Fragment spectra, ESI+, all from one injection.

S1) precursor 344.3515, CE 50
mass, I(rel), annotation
57.070, 80, C4H9+
70.065, 88, 
88.076, 100, 
106.086, 43, 
214.184, 44, 
ID: The ion is C21H46NO2+. Retention 0.9 min.

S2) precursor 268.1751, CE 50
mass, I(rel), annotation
57.070, 33, C4H9+
59.049, 19, C3H7O+
71.085, 18, C5H11+ loss of C6H15NO6
86.060, 70, 
87.044, 100, C4H7O2+ loss of C7H19NO4
89.060, 97, C4H9O2+ loss of C7H17NO4
100.076, 55, 
126.137, 12, 
131.070, 37, C6H11O3+ loss of C5H15NO3
133.086, 25, C6H13O3+ loss of C5H13NO3
175.097, 13, C8H15O4+ loss of C3H11NO2
177.112, 16, C8H17O4+ loss of C3H9NO2
ID: The ion is C11H26NO6+. Retention 0.9 min.

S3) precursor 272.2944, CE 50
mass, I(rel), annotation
50.981, 17, 
57.070, 100, C4H9+
58.073, 36, 
62.060, 83, C2H8NO+
71.086, 43, C5H11+
255.288, 41, 
ID: Ion C17H38NO+, likely [M+H]+ of C17H37NO; structure open. Retention 0.9 min.

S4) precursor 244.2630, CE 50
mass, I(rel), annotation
55.054, 1, 
57.070, 34, C4H9+ loss of C11H25NO
58.065, 3, C3H8N+ loss of C12H26O
62.060, 22, C2H8NO+ loss of C13H26
69.070, 1, 
71.085, 13, C5H11+ loss of C10H23NO
85.101, 5, C6H13+ loss of C9H21NO
226.253, 7, C15H32N+ loss of H2O
244.263, 100, precursor
ID: Ion C15H34NO+, likely [M+H]+ of C15H33NO; structure open. Retention 0.9 min.
Ranked candidates for C15H33NO [M+H]+: 2-(tridecan-2-ylamino)ethanol, CCCCCCCCCCCC(C)NCCO 16% | not listed 84%

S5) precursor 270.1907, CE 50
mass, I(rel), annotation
57.070, 32, C4H9+
59.049, 100, C3H7O+
70.065, 15, 
88.076, 38, 
89.060, 38, C4H9O2+ loss of C7H19NO4
102.092, 14, 
103.076, 43, C5H11O2+ loss of C6H17NO4
242.752, 15, 
ID: The ion is C11H28NO6+. Likely class: Organooxygen compounds. Retention 0.9 min.

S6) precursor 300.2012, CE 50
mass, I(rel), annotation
87.045, 3, 
89.060, 100, C4H9O2+
115.057, 4, 
133.086, 44, C6H13O3+ loss of C6H17NO4
177.112, 8, 
210.918, 2, 
239.149, 4, 
283.174, 10, C12H27O7+ loss of NH3
ID: Best structure, with high confidence: Hexaethylene glycol, OCCOCCOCCOCCOCCOCCO (C12H26O7, [M+NH4]+). Likely class: Organooxygen compounds. Retention 0.9 min.
Ranked candidates for C12H26O7 [M+NH4]+: Hexaethylene glycol, OCCOCCOCCOCCOCCOCCO 94% | not listed 6%

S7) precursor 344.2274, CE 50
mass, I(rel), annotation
57.070, 6, C4H9+
70.065, 6, 
71.049, 6, C4H7O+
87.044, 5, C4H7O2+
88.075, 18, 
89.060, 100, C4H9O2+
106.086, 4, 
112.056, 4, 
115.056, 13, 
133.086, 40, C6H13O3+
159.082, 4, 
177.112, 6, C8H17O4+ loss of C6H17NO4
241.237, 4, 
259.187, 3, 
279.802, 4, 
327.204, 5, 
ID: Best structure, with high confidence: heptaethylene glycol, OCCOCCOCCOCCOCCOCCOCCO (C14H30O8, [M+NH4]+). Likely class: Organooxygen compounds. Retention 0.9 min.
Ranked candidates for C14H30O8 [M+NH4]+: heptaethylene glycol, OCCOCCOCCOCCOCCOCCOCCO 91% | not listed 9%

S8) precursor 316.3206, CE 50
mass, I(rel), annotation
57.070, 9, C4H9+
62.060, 1, 
70.065, 12, 
71.085, 3, C5H11+
85.101, 1, C6H13+
88.076, 13, 
102.091, 3, 
106.086, 9, 
298.310, 5, C19H40NO+ loss of H2O
316.321, 100, precursor
ID: The ion is C19H42NO2+. Retention 0.9 min.

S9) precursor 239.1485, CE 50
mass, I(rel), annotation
59.049, 4, C3H7O+ loss of C7H16O5
87.044, 3, 
89.060, 100, C4H9O2+ loss of C6H14O4
130.086, 7, 
133.086, 18, C6H13O3+ loss of C4H10O3
165.855, 2, 
ID: The ion is C10H23O6+. Likely class: Organooxygen compounds. Retention 1.0 min.

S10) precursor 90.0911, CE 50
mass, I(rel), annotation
44.049, 100, C2H6N+ loss of C2H6O
72.081, 64, C4H10N+ loss of H2O
90.091, 60, precursor
ID: Ion C4H12NO+, likely [M+H]+ of C4H11NO; structure open. Likely class: Organonitrogen compounds. Retention 1.0 min.
Ranked candidates for C4H11NO [M+H]+: 2-(ethylamino)ethanol, CCNCCO 27% | Dimethylethanolamine, CN(C)CCO 25% | 3-(methylamino)propan-1-ol, CNCCCO 5% | not listed 43%

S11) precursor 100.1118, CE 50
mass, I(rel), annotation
55.054, 28, C4H7+ loss of C2H7N
73.071, 13, 
83.086, 38, C6H11+ loss of NH3
100.112, 100, precursor
ID: The ion is C6H14N+. Retention 1.1 min.

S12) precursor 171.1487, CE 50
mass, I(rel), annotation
46.065, 100, C2H8N+ loss of C7H11NO
55.054, 40, C4H7+ loss of C5H12N2O
72.044, 97, C3H6NO+ loss of C6H13N
72.947, 27, 
89.071, 49, C3H9N2O+ loss of C6H10
106.962, 23, 
171.150, 78, precursor
ID: Best structure, with high confidence: 3-Cyclohexyl-1,1-dimethylurea, CN(C)C(=O)NC1CCCCC1 (C9H18N2O, [M+H]+). Likely class: Organic carbonic acids and derivatives. Retention 1.2 min.
Ranked candidates for C9H18N2O [M+H]+: 3-Cyclohexyl-1,1-dimethylurea, CN(C)C(=O)NC1CCCCC1 90% | not listed 10%

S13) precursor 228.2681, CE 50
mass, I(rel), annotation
60.081, 42, C3H10N+ loss of C12H24
69.070, 31, C5H9+ loss of C10H25N
81.070, 30, 
106.140, 29, 
228.268, 100, precursor
ID: The ion is C15H34N+. Likely class: Organonitrogen compounds. Retention 1.3 min.

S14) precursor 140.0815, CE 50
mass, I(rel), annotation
57.045, 20, C2H5N2+ loss of C4H5NO
81.045, 19, C4H5N2+ loss of C2H5NO
98.071, 100, C4H8N3+ loss of C2H2O
122.071, 40, C6H8N3+ loss of H2O
140.082, 18, precursor
ID: Ion C6H10N3O+, likely [M+H]+ of C6H9N3O; structure open. Likely class: Organonitrogen compounds. Retention 1.3 min.
Ranked candidates: N-(2-methyl-1H-imidazol-5-yl)acetamide, CC(=O)Nc1cnc(C)[nH]1 as [M+H]+ 16% | N-(3-methyl-1H-imidazol-3-ium-5-yl)acetamide, CC(=O)Nc1c[n+](C)c[nH]1 as [M+H]+ 14% | not listed 70%

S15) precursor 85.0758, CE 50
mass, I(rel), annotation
42.034, 42, C2H4N+ loss of C2H5N
44.049, 100, C2H6N+ loss of C2H3N
85.076, 18, precursor
ID: The ion is C4H9N2+. Retention 1.3 min.

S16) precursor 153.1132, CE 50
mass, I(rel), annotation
66.980, 35, 
84.081, 35, C5H10N+ loss of C2H3N3
110.072, 51, C5H8N3+ loss of C2H5N
112.087, 100, C5H10N3+ loss of C2H3N
153.113, 91, precursor
ID: The ion is C7H13N4+. Retention 1.4 min.

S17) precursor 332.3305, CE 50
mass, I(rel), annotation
58.065, 34, C3H8N+
91.054, 91, C7H7+
240.268, 24, C16H34N+ loss of C7H8
240.300, 1, 
332.331, 100, precursor
ID: Benzyl-dimethyl-tetradecylammonium, CCCCCCCCCCCCCC[N+](C)(C)Cc1ccccc1 or a close isomer (C23H42N, [M]+). Likely class: Benzene and substituted derivatives. Retention 1.4 min.
Ranked candidates for C23H42N [M]+: Benzyl-dimethyl-tetradecylammonium, CCCCCCCCCCCCCC[N+](C)(C)Cc1ccccc1 97% | not listed 3%

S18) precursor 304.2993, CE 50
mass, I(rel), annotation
58.065, 37, C3H8N+
80.034, 1, 
91.054, 100, C7H7+
212.237, 24, C14H30N+ loss of C7H8
304.299, 47, precursor
ID: Benzododecinium, CCCCCCCCCCCC[N+](C)(C)Cc1ccccc1 or a close isomer (C21H38N, [M]+). Likely class: Benzene and substituted derivatives. Retention 1.4 min.
Ranked candidates for C21H38N [M]+: Benzododecinium, CCCCCCCCCCCC[N+](C)(C)Cc1ccccc1 97% | not listed 3%

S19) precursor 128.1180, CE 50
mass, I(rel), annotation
44.049, 34, C2H6N+ loss of C4H8N2
70.065, 100, C4H8N+ loss of C2H6N2
85.076, 41, C4H9N2+ loss of C2H5N
111.091, 79, C6H11N2+ loss of NH3
128.118, 23, precursor
ID: The ion is C6H14N3+. Retention 1.4 min.

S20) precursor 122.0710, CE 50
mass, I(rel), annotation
81.045, 14, C4H5N2+ loss of C2H3N
95.060, 11, C5H7N2+ loss of HCN
122.071, 100, precursor
ID: The ion is C6H8N3+. Retention 1.4 min.

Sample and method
Acquired on: Thermo Orbitrap Exploris 240
Sample metadata: run type: blank
Project: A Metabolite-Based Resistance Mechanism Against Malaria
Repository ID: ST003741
